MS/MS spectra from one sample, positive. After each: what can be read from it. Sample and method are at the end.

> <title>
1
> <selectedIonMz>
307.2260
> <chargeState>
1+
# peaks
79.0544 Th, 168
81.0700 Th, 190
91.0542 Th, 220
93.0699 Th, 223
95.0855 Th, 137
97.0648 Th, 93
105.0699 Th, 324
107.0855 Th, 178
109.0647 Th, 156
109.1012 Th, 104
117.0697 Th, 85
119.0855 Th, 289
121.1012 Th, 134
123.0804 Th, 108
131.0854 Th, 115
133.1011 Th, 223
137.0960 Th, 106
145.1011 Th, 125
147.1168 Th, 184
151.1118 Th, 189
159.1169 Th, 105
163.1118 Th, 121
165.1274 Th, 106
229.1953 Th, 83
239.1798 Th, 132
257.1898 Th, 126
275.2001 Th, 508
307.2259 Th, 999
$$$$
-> Composition C19H31O3+; not identified further. RT = 619 s.
Assigned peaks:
  79.0544: C6H7+
  81.0700: C6H9+
  91.0542: C7H7+
  93.0699: C7H9+
  95.0855: C7H11+
  97.0648: C6H9O+
  105.0699: C8H9+
  107.0855: C8H11+
  109.0647: C7H9O+
  109.1012: C8H13+
  117.0697: C9H9+
  119.0855: C9H11+
  121.1012: C9H13+
  123.0804: C8H11O+
  131.0854: C10H11+
  133.1011: C10H13+
  137.0960: C9H13O+
  145.1011: C11H13+
  147.1168: C11H15+
  151.1118: C10H15O+
  159.1169: C12H15+
  163.1118: C11H15O+
  165.1274: C11H17O+
  229.1953: C17H25+ (loss of C2H6O3)
  239.1798: C18H23+ (loss of CH8O3)
  257.1898: C18H25O+ (loss of CH6O2)
  275.2001: C18H27O2+ (loss of CH4O)
  307.2259: precursor

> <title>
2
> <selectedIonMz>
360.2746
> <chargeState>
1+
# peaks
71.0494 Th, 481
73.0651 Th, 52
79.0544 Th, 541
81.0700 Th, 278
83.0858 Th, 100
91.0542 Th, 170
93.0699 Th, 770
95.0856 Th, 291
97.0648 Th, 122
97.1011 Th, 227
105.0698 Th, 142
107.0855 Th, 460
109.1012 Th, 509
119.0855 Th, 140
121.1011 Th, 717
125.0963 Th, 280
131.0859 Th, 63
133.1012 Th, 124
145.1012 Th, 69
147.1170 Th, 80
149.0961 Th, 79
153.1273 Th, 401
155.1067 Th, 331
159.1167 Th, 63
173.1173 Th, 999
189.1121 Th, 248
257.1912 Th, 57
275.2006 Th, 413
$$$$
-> C19H38NO5+; most likely C19H34O5 as [M+NH4]+. No structure assigned. Likely class: Fatty Acyls. RT = 620 s.
Assigned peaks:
  71.0494: C4H7O+
  73.0651: C4H9O+
  79.0544: C6H7+
  81.0700: C6H9+
  83.0858: C6H11+
  91.0542: C7H7+
  93.0699: C7H9+
  95.0856: C7H11+
  97.0648: C6H9O+
  97.1011: C7H13+
  105.0698: C8H9+
  107.0855: C8H11+
  109.1012: C8H13+
  119.0855: C9H11+
  121.1011: C9H13+
  125.0963: C8H13O+
  131.0859: C10H11+
  133.1012: C10H13+
  145.1012: C11H13+
  147.1170: C11H15+
  149.0961: C10H13O+
  153.1273: C10H17O+
  155.1067: C9H15O2+
  159.1167: C12H15+
  173.1173: C9H17O3+
  189.1121: C9H17O4+
  275.2006: C18H27O2+ (loss of CH11NO3)

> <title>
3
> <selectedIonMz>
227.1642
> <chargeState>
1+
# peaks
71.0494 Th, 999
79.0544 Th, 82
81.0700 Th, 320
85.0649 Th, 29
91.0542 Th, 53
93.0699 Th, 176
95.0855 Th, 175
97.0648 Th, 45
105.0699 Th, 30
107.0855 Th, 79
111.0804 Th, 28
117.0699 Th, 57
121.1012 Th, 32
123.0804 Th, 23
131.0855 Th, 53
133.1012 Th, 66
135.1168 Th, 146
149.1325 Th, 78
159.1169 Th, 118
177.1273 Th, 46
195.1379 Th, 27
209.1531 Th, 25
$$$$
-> Composition C13H23O3+; not identified further. Likely class: Fatty Acyls. RT = 620 s.
Assigned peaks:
  71.0494: C4H7O+
  79.0544: C6H7+
  81.0700: C6H9+
  91.0542: C7H7+
  93.0699: C7H9+
  95.0855: C7H11+
  97.0648: C6H9O+
  107.0855: C8H11+
  117.0699: C9H9+
  131.0855: C10H11+ (loss of C3H12O3)
  133.1012: C10H13+ (loss of C3H10O3)
  135.1168: C10H15+ (loss of C3H8O3)
  149.1325: C11H17+ (loss of C2H6O3)
  159.1169: C12H15+ (loss of CH8O3)
  177.1273: C12H17O+ (loss of CH6O2)

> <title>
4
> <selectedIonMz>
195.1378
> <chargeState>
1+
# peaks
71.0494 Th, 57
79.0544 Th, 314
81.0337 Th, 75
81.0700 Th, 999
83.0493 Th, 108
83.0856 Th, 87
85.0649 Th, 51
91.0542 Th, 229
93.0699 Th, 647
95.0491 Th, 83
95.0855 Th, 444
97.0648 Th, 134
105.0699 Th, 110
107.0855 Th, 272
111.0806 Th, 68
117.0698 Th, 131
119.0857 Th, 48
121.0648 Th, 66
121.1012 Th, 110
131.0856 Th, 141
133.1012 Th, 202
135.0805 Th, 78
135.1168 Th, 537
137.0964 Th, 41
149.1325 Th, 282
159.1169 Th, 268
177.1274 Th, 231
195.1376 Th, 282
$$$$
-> Composition C12H19O2+; not identified further. RT = 621 s.
Assigned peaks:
  71.0494: C4H7O+
  79.0544: C6H7+
  81.0337: C5H5O+
  81.0700: C6H9+
  83.0493: C5H7O+
  83.0856: C6H11+
  85.0649: C5H9O+
  91.0542: C7H7+
  93.0699: C7H9+
  95.0491: C6H7O+
  95.0855: C7H11+
  97.0648: C6H9O+ (loss of C6H10O)
  105.0699: C8H9+ (loss of C4H10O2)
  107.0855: C8H11+ (loss of C4H8O2)
  111.0806: C7H11O+ (loss of C5H8O)
  117.0698: C9H9+ (loss of C3H10O2)
  119.0857: C9H11+ (loss of C3H8O2)
  121.0648: C8H9O+ (loss of C4H10O)
  121.1012: C9H13+ (loss of C3H6O2)
  131.0856: C10H11+ (loss of C2H8O2)
  133.1012: C10H13+ (loss of C2H6O2)
  135.0805: C9H11O+ (loss of C3H8O)
  135.1168: C10H15+ (loss of C2H4O2)
  137.0964: C9H13O+ (loss of C3H6O)
  149.1325: C11H17+ (loss of CH2O2)
  159.1169: C12H15+ (loss of 2 H2O)
  177.1274: C12H17O+ (loss of H2O)
  195.1376: precursor

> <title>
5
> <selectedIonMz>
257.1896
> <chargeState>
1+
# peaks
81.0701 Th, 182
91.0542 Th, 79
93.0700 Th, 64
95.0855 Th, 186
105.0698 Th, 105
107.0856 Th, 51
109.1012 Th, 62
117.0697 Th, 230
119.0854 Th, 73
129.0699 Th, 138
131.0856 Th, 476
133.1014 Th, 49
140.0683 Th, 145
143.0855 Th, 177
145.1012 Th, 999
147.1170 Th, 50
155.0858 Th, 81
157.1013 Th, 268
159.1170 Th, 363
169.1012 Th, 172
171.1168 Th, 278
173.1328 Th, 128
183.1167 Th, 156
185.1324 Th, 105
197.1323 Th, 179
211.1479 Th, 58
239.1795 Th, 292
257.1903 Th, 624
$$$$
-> Composition C18H25O+; not identified further. RT = 621 s.
Assigned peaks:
  81.0701: C6H9+
  91.0542: C7H7+
  93.0700: C7H9+
  95.0855: C7H11+
  105.0698: C8H9+
  107.0856: C8H11+
  109.1012: C8H13+
  117.0697: C9H9+
  119.0854: C9H11+
  129.0699: C10H9+
  131.0856: C10H11+
  133.1014: C10H13+
  143.0855: C11H11+
  145.1012: C11H13+
  147.1170: C11H15+
  155.0858: C12H11+
  157.1013: C12H13+
  159.1170: C12H15+ (loss of C6H10O)
  169.1012: C13H13+ (loss of C5H12O)
  171.1168: C13H15+ (loss of C5H10O)
  173.1328: C13H17+ (loss of C5H8O)
  183.1167: C14H15+ (loss of C4H10O)
  185.1324: C14H17+ (loss of C4H8O)
  197.1323: C15H17+ (loss of C3H8O)
  211.1479: C16H19+ (loss of C2H6O)
  239.1795: C18H23+ (loss of H2O)
  257.1903: precursor

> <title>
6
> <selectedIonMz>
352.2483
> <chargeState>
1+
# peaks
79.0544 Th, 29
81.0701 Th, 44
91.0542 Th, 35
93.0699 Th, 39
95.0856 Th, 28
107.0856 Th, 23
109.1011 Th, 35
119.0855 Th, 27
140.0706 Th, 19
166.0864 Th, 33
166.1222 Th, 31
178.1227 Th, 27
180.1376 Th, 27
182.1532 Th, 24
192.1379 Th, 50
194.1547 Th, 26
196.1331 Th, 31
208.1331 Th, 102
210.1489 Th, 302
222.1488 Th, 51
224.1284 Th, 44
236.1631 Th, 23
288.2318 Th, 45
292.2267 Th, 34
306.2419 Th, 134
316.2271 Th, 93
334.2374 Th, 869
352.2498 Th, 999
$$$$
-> C20H34NO4+; most likely C20H33NO4 as [M+H]+. No structure assigned. RT = 625 s.
Assigned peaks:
  81.0701: C6H9+
  91.0542: C7H7+
  93.0699: C7H9+
  109.1011: C8H13+
  192.1379: C12H18NO+
  208.1331: C12H18NO2+
  210.1489: C12H20NO2+
  222.1488: C13H20NO2+
  224.1284: C12H18NO3+
  288.2318: C19H30NO+ (loss of CH2O2 + H2O)
  306.2419: C19H32NO2+ (loss of CH2O2)
  316.2271: C20H30NO2+ (loss of 2 H2O)
  334.2374: C20H32NO3+ (loss of H2O)
  352.2498: precursor

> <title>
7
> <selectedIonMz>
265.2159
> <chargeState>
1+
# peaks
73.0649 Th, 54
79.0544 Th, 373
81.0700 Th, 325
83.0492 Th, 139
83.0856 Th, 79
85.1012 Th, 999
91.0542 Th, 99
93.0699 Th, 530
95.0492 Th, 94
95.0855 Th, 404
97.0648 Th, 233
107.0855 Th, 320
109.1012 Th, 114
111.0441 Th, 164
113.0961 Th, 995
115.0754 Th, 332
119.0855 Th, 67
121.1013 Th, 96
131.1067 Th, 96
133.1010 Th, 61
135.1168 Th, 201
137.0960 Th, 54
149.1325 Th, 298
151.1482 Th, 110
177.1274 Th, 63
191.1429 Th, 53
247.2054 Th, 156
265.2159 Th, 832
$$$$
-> Composition C17H29O2+; not identified further. RT = 627 s.
Assigned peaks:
  73.0649: C4H9O+
  79.0544: C6H7+
  81.0700: C6H9+
  83.0492: C5H7O+
  83.0856: C6H11+
  85.1012: C6H13+
  91.0542: C7H7+
  93.0699: C7H9+
  95.0492: C6H7O+
  95.0855: C7H11+
  97.0648: C6H9O+
  107.0855: C8H11+
  109.1012: C8H13+
  111.0441: C6H7O2+
  113.0961: C7H13O+
  115.0754: C6H11O2+
  119.0855: C9H11+
  121.1013: C9H13+
  131.1067: C7H15O2+
  133.1010: C10H13+
  135.1168: C10H15+
  137.0960: C9H13O+
  149.1325: C11H17+
  151.1482: C11H19+
  177.1274: C12H17O+ (loss of C5H12O)
  191.1429: C13H19O+ (loss of C4H10O)
  247.2054: C17H27O+ (loss of H2O)
  265.2159: precursor

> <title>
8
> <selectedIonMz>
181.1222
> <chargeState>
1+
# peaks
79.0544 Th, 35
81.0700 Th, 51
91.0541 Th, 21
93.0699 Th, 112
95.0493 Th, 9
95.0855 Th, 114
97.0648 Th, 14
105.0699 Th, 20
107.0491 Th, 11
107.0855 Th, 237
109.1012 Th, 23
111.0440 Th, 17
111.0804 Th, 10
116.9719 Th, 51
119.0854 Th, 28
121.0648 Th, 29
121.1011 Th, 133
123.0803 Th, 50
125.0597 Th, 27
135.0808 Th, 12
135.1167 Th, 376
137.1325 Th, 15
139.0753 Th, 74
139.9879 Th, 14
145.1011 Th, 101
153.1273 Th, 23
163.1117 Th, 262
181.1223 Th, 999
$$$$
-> [M+H]+ of Dihydroactinidiolide (C11H16O2); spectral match. CC1(C)CCCC2(C)OC(=O)C=C12. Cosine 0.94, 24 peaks. RT = 627 s.
Assigned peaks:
  79.0544: C6H7+
  81.0700: C6H9+
  91.0541: C7H7+ (loss of C4H10O2)
  93.0699: C7H9+ (loss of C4H8O2)
  95.0855: C7H11+ (loss of C4H6O2)
  97.0648: C6H9O+ (loss of C5H8O)
  105.0699: C8H9+ (loss of C3H8O2)
  107.0491: C7H7O+ (loss of C4H10O)
  107.0855: C8H11+ (loss of C3H6O2)
  109.1012: C8H13+ (loss of C3H4O2)
  111.0440: C6H7O2+ (loss of C5H10)
  119.0854: C9H11+ (loss of C2H6O2)
  121.0648: C8H9O+ (loss of C3H8O)
  121.1011: C9H13+ (loss of C2H4O2)
  123.0803: C8H11O+ (loss of C3H6O)
  125.0597: C7H9O2+ (loss of C4H8)
  135.1167: C10H15+ (loss of CH2O2)
  137.1325: C10H17+ (loss of CO2)
  139.0753: C8H11O2+ (loss of C3H6)
  145.1011: C11H13+ (loss of 2 H2O)
  153.1273: C10H17O+ (loss of CO)
  163.1117: C11H15O+ (loss of H2O)
  181.1223: precursor

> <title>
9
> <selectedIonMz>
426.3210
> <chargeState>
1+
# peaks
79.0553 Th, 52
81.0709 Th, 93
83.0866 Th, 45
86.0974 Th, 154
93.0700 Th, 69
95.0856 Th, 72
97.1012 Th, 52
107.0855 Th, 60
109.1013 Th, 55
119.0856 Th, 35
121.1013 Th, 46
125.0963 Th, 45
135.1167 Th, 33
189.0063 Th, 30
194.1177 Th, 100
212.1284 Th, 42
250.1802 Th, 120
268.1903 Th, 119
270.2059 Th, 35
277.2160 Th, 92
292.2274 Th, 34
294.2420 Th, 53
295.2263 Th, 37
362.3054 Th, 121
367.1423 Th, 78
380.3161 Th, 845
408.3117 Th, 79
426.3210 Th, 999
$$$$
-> C24H44NO5+; most likely C24H43NO5 as [M+H]+. No structure assigned. RT = 628 s.
Assigned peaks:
  93.0700: C7H9+
  95.0856: C7H11+
  97.1012: C7H13+
  107.0855: C8H11+
  109.1013: C8H13+
  119.0856: C9H11+
  121.1013: C9H13+
  125.0963: C8H13O+
  194.1177: C11H16NO2+
  212.1284: C11H18NO3+
  250.1802: C15H24NO2+
  268.1903: C15H26NO3+
  270.2059: C15H28NO3+
  277.2160: C18H29O2+
  294.2420: C18H32NO2+
  295.2263: C18H31O3+
  362.3054: C23H40NO2+ (loss of CH2O2 + H2O)
  380.3161: C23H42NO3+ (loss of CH2O2)
  408.3117: C24H42NO4+ (loss of H2O)
  426.3210: precursor

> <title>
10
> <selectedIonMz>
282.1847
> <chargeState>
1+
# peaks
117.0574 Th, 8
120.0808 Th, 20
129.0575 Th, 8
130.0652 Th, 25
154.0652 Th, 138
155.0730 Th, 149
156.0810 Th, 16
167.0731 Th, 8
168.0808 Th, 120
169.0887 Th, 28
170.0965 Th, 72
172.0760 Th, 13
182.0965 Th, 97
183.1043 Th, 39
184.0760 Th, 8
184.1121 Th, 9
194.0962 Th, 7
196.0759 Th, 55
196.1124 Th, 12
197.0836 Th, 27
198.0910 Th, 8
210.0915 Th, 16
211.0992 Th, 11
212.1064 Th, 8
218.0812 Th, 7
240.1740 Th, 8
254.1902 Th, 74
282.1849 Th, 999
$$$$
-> Composition C19H24NO+; not identified further. RT = 628 s.
Assigned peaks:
  120.0808: C8H10N+
  130.0652: C9H8N+
  154.0652: C11H8N+
  155.0730: C11H9N+•
  156.0810: C11H10N+
  168.0808: C12H10N+
  169.0887: C12H11N+•
  170.0965: C12H12N+
  172.0760: C11H10NO+
  182.0965: C13H12N+
  183.1043: C13H13N+•
  184.0760: C12H10NO+ (loss of C7H14)
  184.1121: C13H14N+ (loss of C6H10O)
  194.0962: C14H12N+ (loss of C5H12O)
  196.0759: C13H10NO+ (loss of C6H14)
  196.1124: C14H14N+ (loss of C5H10O)
  197.0836: C13H11NO+•
  198.0910: C13H12NO+ (loss of C6H12)
  210.0915: C14H12NO+ (loss of C5H12)
  212.1064: C14H14NO+ (loss of C5H10)
  240.1740: C17H22N+ (loss of C2H2O)
  254.1902: C18H24N+ (loss of CO)
  282.1849: precursor

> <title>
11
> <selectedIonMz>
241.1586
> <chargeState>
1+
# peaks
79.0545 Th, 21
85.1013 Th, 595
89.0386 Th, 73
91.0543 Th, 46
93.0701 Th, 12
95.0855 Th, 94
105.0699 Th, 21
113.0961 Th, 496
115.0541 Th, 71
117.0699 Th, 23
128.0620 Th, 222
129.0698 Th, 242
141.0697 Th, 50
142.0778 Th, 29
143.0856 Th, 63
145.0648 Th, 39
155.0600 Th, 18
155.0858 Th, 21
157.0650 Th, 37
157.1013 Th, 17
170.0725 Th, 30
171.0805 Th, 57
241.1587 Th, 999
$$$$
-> Composition C17H21O+; not identified further. RT = 628 s.
Assigned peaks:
  85.1013: C6H13+
  89.0386: C7H5+
  91.0543: C7H7+
  95.0855: C7H11+
  113.0961: C7H13O+
  115.0541: C9H7+
  128.0620: C10H8+•
  129.0698: C10H9+
  141.0697: C11H9+
  143.0856: C11H11+ (loss of C6H10O)
  145.0648: C10H9O+ (loss of C7H12)
  157.0650: C11H9O+ (loss of C6H12)
  171.0805: C12H11O+ (loss of C5H10)
  241.1587: precursor

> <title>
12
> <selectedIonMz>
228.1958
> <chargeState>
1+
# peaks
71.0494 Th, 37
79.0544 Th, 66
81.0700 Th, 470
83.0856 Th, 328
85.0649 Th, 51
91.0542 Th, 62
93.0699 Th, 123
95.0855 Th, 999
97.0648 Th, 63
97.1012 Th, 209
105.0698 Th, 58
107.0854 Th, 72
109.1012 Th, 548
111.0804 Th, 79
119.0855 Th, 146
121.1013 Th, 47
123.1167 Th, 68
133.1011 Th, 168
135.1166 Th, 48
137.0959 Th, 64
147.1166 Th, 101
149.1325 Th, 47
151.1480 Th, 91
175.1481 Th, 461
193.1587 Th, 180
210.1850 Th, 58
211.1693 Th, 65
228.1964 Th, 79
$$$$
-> Composition C13H26NO2+; not identified further. Likely class: Fatty Acyls. RT = 630 s.
Assigned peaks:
  79.0544: C6H7+
  81.0700: C6H9+
  83.0856: C6H11+
  85.0649: C5H9O+
  91.0542: C7H7+
  93.0699: C7H9+
  95.0855: C7H11+
  97.0648: C6H9O+
  97.1012: C7H13+
  105.0698: C8H9+
  107.0854: C8H11+
  109.1012: C8H13+
  111.0804: C7H11O+
  119.0855: C9H11+
  121.1013: C9H13+
  123.1167: C9H15+
  133.1011: C10H13+ (loss of C3H13NO2)
  135.1166: C10H15+ (loss of C3H11NO2)
  147.1166: C11H15+ (loss of C2H11NO2)
  149.1325: C11H17+ (loss of C2H9NO2)
  151.1480: C11H19+ (loss of C2H7NO2)
  175.1481: C13H19+ (loss of 2 H2O + NH3)
  193.1587: C13H21O+ (loss of H2O + NH3)
  210.1850: C13H24NO+ (loss of H2O)
  211.1693: C13H23O2+ (loss of NH3)
  228.1964: precursor

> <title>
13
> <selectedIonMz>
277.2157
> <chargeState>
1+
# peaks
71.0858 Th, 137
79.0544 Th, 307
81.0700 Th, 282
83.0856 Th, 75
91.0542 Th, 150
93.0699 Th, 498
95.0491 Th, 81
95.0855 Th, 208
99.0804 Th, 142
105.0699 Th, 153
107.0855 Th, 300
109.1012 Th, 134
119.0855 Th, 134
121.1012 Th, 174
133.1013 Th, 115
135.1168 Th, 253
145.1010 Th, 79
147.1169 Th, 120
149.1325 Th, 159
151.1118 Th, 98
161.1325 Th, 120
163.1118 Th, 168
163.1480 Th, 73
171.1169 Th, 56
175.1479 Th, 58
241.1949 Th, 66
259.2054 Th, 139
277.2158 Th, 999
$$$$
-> Composition C18H29O2+; not identified further. RT = 636 s.
Assigned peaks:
  71.0858: C5H11+
  79.0544: C6H7+
  81.0700: C6H9+
  83.0856: C6H11+
  91.0542: C7H7+
  93.0699: C7H9+
  95.0491: C6H7O+
  95.0855: C7H11+
  99.0804: C6H11O+
  105.0699: C8H9+
  107.0855: C8H11+
  109.1012: C8H13+
  119.0855: C9H11+
  121.1012: C9H13+
  133.1013: C10H13+
  135.1168: C10H15+
  145.1010: C11H13+
  147.1169: C11H15+
  149.1325: C11H17+
  151.1118: C10H15O+
  161.1325: C12H17+
  163.1118: C11H15O+
  163.1480: C12H19+
  175.1479: C13H19+
  241.1949: C18H25+ (loss of 2 H2O)
  259.2054: C18H27O+ (loss of H2O)
  277.2158: precursor

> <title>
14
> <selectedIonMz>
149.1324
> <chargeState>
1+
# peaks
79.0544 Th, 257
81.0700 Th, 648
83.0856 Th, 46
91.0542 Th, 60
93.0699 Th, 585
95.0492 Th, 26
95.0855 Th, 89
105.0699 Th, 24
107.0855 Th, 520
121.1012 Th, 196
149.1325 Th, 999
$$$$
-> Composition C11H17+; not identified further. RT = 636 s.
Assigned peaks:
  79.0544: C6H7+ (loss of C5H10)
  81.0700: C6H9+ (loss of C5H8)
  83.0856: C6H11+ (loss of C5H6)
  91.0542: C7H7+ (loss of C4H10)
  93.0699: C7H9+ (loss of C4H8)
  95.0855: C7H11+ (loss of C4H6)
  107.0855: C8H11+ (loss of C3H6)
  121.1012: C9H13+ (loss of C2H4)
  149.1325: precursor

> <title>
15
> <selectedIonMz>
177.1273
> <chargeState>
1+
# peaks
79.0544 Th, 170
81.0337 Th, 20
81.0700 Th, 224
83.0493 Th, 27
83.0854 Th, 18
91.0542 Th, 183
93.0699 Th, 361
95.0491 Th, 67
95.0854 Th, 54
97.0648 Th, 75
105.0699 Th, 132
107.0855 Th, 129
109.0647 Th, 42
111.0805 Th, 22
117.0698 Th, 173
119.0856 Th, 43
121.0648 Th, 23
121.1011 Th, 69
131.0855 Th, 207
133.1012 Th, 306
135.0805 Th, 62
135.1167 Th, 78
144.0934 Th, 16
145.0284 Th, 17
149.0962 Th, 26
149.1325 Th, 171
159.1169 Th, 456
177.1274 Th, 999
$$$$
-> Composition C12H17O+; not identified further. RT = 636 s.
Assigned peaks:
  79.0544: C6H7+ (loss of C6H10O)
  81.0337: C5H5O+ (loss of C7H12)
  81.0700: C6H9+ (loss of C6H8O)
  83.0493: C5H7O+ (loss of C7H10)
  91.0542: C7H7+ (loss of C5H10O)
  93.0699: C7H9+ (loss of C5H8O)
  95.0491: C6H7O+ (loss of C6H10)
  95.0854: C7H11+ (loss of C5H6O)
  97.0648: C6H9O+ (loss of C6H8)
  105.0699: C8H9+ (loss of C4H8O)
  107.0855: C8H11+ (loss of C4H6O)
  109.0647: C7H9O+ (loss of C5H8)
  111.0805: C7H11O+ (loss of C5H6)
  117.0698: C9H9+ (loss of C3H8O)
  119.0856: C9H11+ (loss of C3H6O)
  121.0648: C8H9O+ (loss of C4H8)
  121.1011: C9H13+ (loss of C3H4O)
  131.0855: C10H11+ (loss of C2H6O)
  133.1012: C10H13+ (loss of C2H4O)
  135.0805: C9H11O+ (loss of C3H6)
  135.1167: C10H15+ (loss of C2H2O)
  149.0962: C10H13O+ (loss of C2H4)
  149.1325: C11H17+ (loss of CO)
  159.1169: C12H15+ (loss of H2O)
  177.1274: precursor

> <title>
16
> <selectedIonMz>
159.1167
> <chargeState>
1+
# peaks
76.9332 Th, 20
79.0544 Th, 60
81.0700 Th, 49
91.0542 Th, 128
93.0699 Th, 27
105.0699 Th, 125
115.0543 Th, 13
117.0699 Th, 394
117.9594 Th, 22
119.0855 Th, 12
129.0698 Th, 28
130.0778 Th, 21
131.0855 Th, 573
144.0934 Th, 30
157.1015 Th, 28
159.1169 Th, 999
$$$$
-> Composition C12H15+; not identified further. RT = 636 s.
Assigned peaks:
  79.0544: C6H7+ (loss of C6H8)
  81.0700: C6H9+ (loss of C6H6)
  91.0542: C7H7+ (loss of C5H8)
  93.0699: C7H9+ (loss of C5H6)
  105.0699: C8H9+ (loss of C4H6)
  117.0699: C9H9+ (loss of C3H6)
  129.0698: C10H9+ (loss of C2H6)
  131.0855: C10H11+ (loss of C2H4)
  159.1169: precursor

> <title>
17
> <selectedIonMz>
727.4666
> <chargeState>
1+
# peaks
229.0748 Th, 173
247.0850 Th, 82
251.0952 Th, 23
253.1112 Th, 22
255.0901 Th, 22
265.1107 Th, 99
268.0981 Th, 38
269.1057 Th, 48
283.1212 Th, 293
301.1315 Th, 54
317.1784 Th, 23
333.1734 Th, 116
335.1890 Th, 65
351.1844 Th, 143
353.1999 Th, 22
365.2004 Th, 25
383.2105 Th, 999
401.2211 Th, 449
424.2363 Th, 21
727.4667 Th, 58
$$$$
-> Unknown. RT = 637 s

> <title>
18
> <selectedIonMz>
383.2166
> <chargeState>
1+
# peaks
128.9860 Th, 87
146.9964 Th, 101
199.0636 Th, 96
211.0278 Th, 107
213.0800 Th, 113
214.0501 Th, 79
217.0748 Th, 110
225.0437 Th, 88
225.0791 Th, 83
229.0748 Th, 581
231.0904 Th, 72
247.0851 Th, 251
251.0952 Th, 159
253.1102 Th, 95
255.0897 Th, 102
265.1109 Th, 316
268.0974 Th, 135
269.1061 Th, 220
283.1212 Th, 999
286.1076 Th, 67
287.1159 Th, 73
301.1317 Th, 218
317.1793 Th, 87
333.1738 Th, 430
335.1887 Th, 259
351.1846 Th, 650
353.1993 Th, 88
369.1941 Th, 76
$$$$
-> No annotation. RT = 637 s

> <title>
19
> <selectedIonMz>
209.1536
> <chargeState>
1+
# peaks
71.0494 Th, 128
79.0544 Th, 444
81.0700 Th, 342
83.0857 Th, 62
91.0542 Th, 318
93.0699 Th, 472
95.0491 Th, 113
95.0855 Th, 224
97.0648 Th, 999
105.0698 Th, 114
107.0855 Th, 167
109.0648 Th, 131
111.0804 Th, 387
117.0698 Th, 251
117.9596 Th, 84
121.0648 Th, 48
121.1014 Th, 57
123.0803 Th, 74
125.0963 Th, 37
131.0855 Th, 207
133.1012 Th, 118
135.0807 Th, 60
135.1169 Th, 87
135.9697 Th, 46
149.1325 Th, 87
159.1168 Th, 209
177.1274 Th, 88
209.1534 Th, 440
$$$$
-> Composition C13H21O2+; not identified further. RT = 637 s.
Assigned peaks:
  71.0494: C4H7O+
  79.0544: C6H7+
  81.0700: C6H9+
  83.0857: C6H11+
  91.0542: C7H7+
  93.0699: C7H9+
  95.0491: C6H7O+
  95.0855: C7H11+
  97.0648: C6H9O+
  105.0698: C8H9+
  107.0855: C8H11+
  109.0648: C7H9O+
  111.0804: C7H11O+ (loss of C6H10O)
  121.0648: C8H9O+ (loss of C5H12O)
  121.1014: C9H13+ (loss of C4H8O2)
  123.0803: C8H11O+ (loss of C5H10O)
  131.0855: C10H11+ (loss of C3H10O2)
  133.1012: C10H13+ (loss of C3H8O2)
  135.0807: C9H11O+ (loss of C4H10O)
  135.1169: C10H15+ (loss of C3H6O2)
  149.1325: C11H17+ (loss of C2H4O2)
  159.1168: C12H15+ (loss of CH6O2)
  177.1274: C12H17O+ (loss of CH4O)
  209.1534: precursor

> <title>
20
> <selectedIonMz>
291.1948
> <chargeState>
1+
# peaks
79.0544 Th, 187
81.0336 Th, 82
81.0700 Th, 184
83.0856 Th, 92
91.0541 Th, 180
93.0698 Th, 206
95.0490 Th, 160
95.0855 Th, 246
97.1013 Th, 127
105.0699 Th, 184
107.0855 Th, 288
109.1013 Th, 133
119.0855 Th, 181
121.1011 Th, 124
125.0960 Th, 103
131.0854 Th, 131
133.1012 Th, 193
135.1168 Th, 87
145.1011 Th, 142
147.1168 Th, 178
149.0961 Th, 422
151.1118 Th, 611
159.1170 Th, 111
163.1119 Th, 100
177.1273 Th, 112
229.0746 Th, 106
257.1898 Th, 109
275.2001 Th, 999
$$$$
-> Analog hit: FA 18:2;O3 | [M+H-2H2O]+ | delta -2.0157 | -H2. (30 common, 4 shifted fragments) That gives C18H27O3+. The formula is firmer than the structure. RT = 639 s.
Assigned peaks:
  79.0544: C6H7+
  81.0700: C6H9+
  83.0856: C6H11+
  91.0541: C7H7+
  93.0698: C7H9+
  95.0490: C6H7O+
  95.0855: C7H11+
  97.1013: C7H13+
  105.0699: C8H9+
  107.0855: C8H11+
  109.1013: C8H13+
  119.0855: C9H11+
  121.1011: C9H13+
  125.0960: C8H13O+
  131.0854: C10H11+
  133.1012: C10H13+
  135.1168: C10H15+
  145.1011: C11H13+
  147.1168: C11H15+
  149.0961: C10H13O+
  151.1118: C10H15O+
  159.1170: C12H15+
  163.1119: C11H15O+

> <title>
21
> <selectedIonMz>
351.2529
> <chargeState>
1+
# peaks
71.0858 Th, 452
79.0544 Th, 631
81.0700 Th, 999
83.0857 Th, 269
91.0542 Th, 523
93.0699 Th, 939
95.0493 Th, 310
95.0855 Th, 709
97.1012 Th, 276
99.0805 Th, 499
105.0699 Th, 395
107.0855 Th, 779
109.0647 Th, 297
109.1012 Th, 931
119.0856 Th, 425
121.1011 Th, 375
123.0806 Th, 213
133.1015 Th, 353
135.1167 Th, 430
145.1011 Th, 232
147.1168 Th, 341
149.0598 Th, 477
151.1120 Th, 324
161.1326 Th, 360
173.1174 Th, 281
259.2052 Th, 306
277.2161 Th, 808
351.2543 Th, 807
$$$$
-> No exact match. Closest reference: FA 18:3;O ([M+H]+ 295.2268), shifted by +56.0262 (+C3H4O). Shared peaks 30, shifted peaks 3. That gives C21H34O4 ([M+H]+). The formula is firmer than the structure. RT = 640 s.
Assigned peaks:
  71.0858: C5H11+
  79.0544: C6H7+
  81.0700: C6H9+
  83.0857: C6H11+
  91.0542: C7H7+
  93.0699: C7H9+
  95.0493: C6H7O+
  95.0855: C7H11+
  97.1012: C7H13+
  99.0805: C6H11O+
  105.0699: C8H9+
  107.0855: C8H11+
  109.1012: C8H13+
  119.0856: C9H11+
  121.1011: C9H13+
  123.0806: C8H11O+
  133.1015: C10H13+
  135.1167: C10H15+
  145.1011: C11H13+
  147.1168: C11H15+
  151.1120: C10H15O+
  161.1326: C12H17+
  277.2161: C18H29O2+ (loss of C3H6O2)
  351.2543: precursor

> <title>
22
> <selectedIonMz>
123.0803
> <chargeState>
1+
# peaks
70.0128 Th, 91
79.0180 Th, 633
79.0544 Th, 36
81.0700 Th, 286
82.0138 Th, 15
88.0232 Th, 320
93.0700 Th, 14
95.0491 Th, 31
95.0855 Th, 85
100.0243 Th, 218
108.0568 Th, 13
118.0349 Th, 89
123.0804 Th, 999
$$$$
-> C8H11O+; most likely C8H10O as [M+H]+. No structure assigned. RT = 640 s.
Structure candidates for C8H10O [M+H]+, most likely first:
  4-Ethylphenol, CCc1ccc(O)cc1: 13%
  1-Phenylethanol, CC(O)c1ccccc1: 5%
  2-Methylbenzyl alcohol, Cc1ccccc1CO: 4%
  2,6-Xylenol, Cc1cccc(C)c1O: 3%
  other: 75%
Assigned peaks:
  79.0180: C5H3O+ (loss of C3H8)
  79.0544: C6H7+ (loss of C2H4O)
  81.0700: C6H9+ (loss of C2H2O)
  95.0491: C6H7O+ (loss of C2H4)
  95.0855: C7H11+ (loss of CO)
  123.0804: precursor

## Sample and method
Species: Solanum lycopersicum
MS platform: Q Exactive
Study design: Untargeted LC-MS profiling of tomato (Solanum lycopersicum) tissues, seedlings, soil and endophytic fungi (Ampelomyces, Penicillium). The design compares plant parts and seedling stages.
Extract: methanol-water (1:1)
Material: Roots
Method: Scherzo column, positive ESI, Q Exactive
Project: Tomato Endophyte Positive Mode
